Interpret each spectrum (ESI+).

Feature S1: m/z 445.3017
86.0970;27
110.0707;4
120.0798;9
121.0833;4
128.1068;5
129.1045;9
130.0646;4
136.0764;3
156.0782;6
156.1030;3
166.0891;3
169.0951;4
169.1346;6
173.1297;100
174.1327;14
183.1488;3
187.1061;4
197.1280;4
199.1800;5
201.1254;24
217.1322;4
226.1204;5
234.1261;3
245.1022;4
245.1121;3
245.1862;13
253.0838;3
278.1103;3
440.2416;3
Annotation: Assigned ions: 173.1297 C8H17N2O2+, 86.0970 C5H12N+. C21H41N4O6+; most likely C21H40N4O6 as [M+H]+. No structure assigned. Confidence 0.92. tR 215 s.

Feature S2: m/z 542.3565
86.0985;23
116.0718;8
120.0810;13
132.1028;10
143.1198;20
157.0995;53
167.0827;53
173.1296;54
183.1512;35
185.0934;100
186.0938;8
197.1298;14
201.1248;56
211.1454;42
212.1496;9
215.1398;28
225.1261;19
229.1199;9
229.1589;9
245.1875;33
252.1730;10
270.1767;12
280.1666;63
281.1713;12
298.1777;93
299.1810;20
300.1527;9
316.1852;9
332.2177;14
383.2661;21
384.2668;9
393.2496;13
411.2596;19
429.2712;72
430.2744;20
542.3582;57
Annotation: Composition C26H48N5O7+; not identified further. This ion alone may not settle the call. Confidence 0.92. tR 228 s.

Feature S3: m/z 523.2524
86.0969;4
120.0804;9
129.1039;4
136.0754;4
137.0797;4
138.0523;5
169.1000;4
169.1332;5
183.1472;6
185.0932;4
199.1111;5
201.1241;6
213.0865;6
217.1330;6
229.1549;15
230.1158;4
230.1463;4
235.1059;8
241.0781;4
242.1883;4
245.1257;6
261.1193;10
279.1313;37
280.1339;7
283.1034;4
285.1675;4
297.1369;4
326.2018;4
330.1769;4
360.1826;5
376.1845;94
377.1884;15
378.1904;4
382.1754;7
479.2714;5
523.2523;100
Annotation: C26H36N4NaO6+; most likely C26H36N4O6 as [M+Na]+. No structure assigned. Confidence 0.94. tR 242 s.

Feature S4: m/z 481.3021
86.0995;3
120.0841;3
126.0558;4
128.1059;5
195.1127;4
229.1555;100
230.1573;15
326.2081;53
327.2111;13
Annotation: Fragment formulas: 229.1555 C11H21N2O3+, 126.0558 C6H8NO2+. C24H41N4O6+; most likely C24H40N4O6 as [M+H]+. No structure assigned. Confidence 0.97. tR 246 s.
Candidates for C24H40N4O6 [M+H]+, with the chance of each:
- CCC(C)C(NC(=O)C1CCCN1C(=O)C1CCCN1C(=O)C(NC(C)=O)C(C)CC)C(=O)O (in silico) 0.12
- CCC(C)C(NC(C)=O)C(=O)N1CCCC1C(=O)N1CCCC1C(=O)NC(CC(C)C)C(=O)O (in silico) 0.06
- none of these 0.82

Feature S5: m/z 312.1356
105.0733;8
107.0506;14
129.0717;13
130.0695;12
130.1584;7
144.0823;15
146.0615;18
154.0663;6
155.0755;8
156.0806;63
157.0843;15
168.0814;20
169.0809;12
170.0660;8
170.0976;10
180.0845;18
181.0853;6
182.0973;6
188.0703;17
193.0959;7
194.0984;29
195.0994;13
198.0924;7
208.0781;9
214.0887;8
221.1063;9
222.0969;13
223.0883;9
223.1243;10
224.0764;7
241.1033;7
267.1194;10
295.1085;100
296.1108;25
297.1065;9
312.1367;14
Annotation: Fragments: 295.1085 C17H15N2O3+, 194.0984 C14H12N+, 188.0703 C11H10NO2+, 168.0814 C12H10N+, 156.0806 C11H10N+, 146.0615 C9H8NO+. Composition C17H18N3O3+; not identified further. Confidence 0.99. tR 251 s.

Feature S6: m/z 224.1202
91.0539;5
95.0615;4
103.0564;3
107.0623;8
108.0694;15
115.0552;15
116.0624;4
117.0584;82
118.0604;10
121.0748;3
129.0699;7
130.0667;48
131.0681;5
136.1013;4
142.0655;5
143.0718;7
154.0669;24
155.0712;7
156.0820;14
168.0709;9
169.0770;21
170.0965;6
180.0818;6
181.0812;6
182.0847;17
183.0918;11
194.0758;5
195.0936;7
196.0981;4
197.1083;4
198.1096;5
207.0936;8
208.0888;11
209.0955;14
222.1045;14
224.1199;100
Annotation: Fragment formulas: 183.0918 C12H11N2+, 169.0770 C11H9N2+, 156.0820 C11H10N+, 154.0669 C11H8N+, 130.0667 C9H8N+, 115.0552 C9H7+. Composition C14H14N3+; not identified further. Confidence 1.00. tR 270 s.

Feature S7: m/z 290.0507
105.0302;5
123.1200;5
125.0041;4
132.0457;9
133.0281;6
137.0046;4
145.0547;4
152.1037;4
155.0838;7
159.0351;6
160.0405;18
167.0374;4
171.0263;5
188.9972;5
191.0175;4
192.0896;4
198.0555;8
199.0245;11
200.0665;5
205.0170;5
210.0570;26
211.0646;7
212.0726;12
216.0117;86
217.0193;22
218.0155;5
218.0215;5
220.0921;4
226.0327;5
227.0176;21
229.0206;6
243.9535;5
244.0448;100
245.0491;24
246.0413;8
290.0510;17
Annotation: Fragments: 244.0448 C13H10NO2S+, 216.0117 C11H6NO2S+. C14H12NO4S+; most likely C14H11NO4S as [M+H]+. No structure assigned. Confidence 0.97. tR 283 s.
Candidates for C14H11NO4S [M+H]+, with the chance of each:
- O=C1C2=C(SCCC(C(=O)O)N2)C(=O)c2ccccc21 (in silico) 0.20
- none of these 0.80

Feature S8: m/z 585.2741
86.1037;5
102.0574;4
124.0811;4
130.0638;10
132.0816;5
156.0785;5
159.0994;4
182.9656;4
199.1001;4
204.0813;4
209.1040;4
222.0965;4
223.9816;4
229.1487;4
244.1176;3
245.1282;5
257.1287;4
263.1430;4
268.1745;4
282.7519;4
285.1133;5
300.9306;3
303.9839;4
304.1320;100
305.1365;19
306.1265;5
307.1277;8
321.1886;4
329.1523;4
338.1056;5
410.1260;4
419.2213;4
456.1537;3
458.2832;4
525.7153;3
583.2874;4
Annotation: C36H38N2NaO4+; most likely C18H19NO2 as [2M+Na]+. No structure assigned. This ion alone may not settle the call. Confidence 0.93. tR 304 s.

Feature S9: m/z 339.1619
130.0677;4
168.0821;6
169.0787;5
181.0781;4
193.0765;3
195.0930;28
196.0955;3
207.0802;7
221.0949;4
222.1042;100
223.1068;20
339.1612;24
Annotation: Fragment formulas: 222.1042 C14H12N3+, 195.0930 C13H11N2+, 168.0821 C12H10N+. C22H19N4+; most likely C22H18N4 as [M+H]+. No structure assigned. Confidence 0.99. tR 339 s.
Candidates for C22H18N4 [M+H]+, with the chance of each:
- 2,5-bis(3-indolylmethyl)pyrazine, c1ccc2c(Cc3cnc(Cc4c[nH]c5ccccc45)cn3)c[nH]c2c1 0.45
- none of these 0.55

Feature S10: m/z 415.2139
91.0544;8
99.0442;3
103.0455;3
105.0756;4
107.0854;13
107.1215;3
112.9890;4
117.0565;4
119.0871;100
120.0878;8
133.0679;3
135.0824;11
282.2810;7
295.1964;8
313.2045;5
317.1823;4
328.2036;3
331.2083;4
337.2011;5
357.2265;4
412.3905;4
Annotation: Assigned ions: 119.0871 C9H11+, 107.0854 C8H11+. Best ion formula, uncertain: C24H31O6+. Confidence 0.78. tR 354 s.

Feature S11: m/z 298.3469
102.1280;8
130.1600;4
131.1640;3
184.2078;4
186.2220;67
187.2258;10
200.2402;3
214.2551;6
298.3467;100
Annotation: Peaks explained: 214.2551 C14H32N+, 186.2220 C12H28N+, 130.1600 C8H20N+, 102.1280 C6H16N+. Composition C20H44N+; not identified further. Confidence 0.97. tR 668 s.

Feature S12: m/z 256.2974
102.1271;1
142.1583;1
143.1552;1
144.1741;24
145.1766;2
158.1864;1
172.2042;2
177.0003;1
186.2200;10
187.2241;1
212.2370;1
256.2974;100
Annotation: Peaks explained: 186.2200 C12H28N+, 172.2042 C11H26N+, 144.1741 C9H22N+, 142.1583 C9H20N+, 102.1271 C6H16N+. Composition C17H38N+; not identified further. Confidence 1.00. tR 841 s.

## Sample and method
Source given for the study: environmental samples
Instrument: maXis
Preparation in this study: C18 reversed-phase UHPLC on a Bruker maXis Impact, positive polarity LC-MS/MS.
Material: bacterial isolate
Setting: cave
Project: Cave Bacteria Metabolic Profiling
Accession: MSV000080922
